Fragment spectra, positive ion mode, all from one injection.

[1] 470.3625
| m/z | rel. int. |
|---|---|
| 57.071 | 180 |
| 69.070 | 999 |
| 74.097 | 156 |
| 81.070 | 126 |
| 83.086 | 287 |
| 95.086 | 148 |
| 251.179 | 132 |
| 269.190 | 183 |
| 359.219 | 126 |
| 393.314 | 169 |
Composition C30H48NO3+; not identified further. Estimated probability 0.99. RT 530 s.
Assigned peaks: 269.190 C19H25O+; 251.179 C19H23+; 95.086 C7H11+; 83.086 C6H11+; 81.070 C6H9+; 69.070 C5H9+; 57.071 C4H9+

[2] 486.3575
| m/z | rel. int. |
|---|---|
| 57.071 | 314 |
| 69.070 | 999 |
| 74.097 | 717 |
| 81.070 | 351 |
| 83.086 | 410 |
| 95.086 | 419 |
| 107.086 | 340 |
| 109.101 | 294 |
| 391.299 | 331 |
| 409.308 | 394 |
Composition C30H48NO4+; not identified further. Estimated probability 1.00. RT 535 s.
Assigned peaks: 109.101 C8H13+; 107.086 C8H11+; 95.086 C7H11+; 83.086 C6H11+; 81.070 C6H9+; 69.070 C5H9+; 57.071 C4H9+

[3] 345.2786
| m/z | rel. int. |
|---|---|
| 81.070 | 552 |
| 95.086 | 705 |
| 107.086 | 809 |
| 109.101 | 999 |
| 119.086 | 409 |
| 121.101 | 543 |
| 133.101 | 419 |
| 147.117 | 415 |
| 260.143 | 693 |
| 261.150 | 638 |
Composition C23H37O2+; not identified further. Estimated probability 0.99. RT 537 s.
Assigned peaks: 119.086 C9H11+; 109.101 C8H13+; 107.086 C8H11+; 95.086 C7H11+; 81.070 C6H9+

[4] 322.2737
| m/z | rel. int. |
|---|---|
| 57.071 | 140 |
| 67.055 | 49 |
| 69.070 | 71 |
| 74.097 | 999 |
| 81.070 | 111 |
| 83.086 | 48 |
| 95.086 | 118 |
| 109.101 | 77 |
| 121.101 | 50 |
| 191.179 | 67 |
Composition C20H36NO2+; not identified further. Estimated probability 1.00. RT 537 s.
Assigned peaks: 191.179 C14H23+; 109.101 C8H13+; 95.086 C7H11+; 83.086 C6H11+; 81.070 C6H9+; 69.070 C5H9+; 67.055 C5H7+; 57.071 C4H9+

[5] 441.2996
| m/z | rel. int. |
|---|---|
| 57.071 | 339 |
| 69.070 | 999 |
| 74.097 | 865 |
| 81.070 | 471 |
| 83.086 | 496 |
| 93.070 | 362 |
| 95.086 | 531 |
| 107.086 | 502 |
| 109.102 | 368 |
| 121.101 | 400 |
Composition C28H41O4+; not identified further. Estimated probability 0.99. RT 539 s.
Assigned peaks: 109.102 C8H13+; 107.086 C8H11+; 95.086 C7H11+; 93.070 C7H9+; 83.086 C6H11+; 81.070 C6H9+; 69.070 C5H9+; 57.071 C4H9+

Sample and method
Source given for the study: environmental samples
Mass spectrometer: Q Exactive HF
Study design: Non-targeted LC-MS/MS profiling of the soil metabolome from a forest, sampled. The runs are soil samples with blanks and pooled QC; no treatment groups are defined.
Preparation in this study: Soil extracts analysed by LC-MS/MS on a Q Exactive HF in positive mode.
Sample: setting: forest; method: positive mode LC-MS/MS, Q Exactive HF; material: forest soil
Data set: Tuebingen Forest Soil Meta-Metabolome
Repository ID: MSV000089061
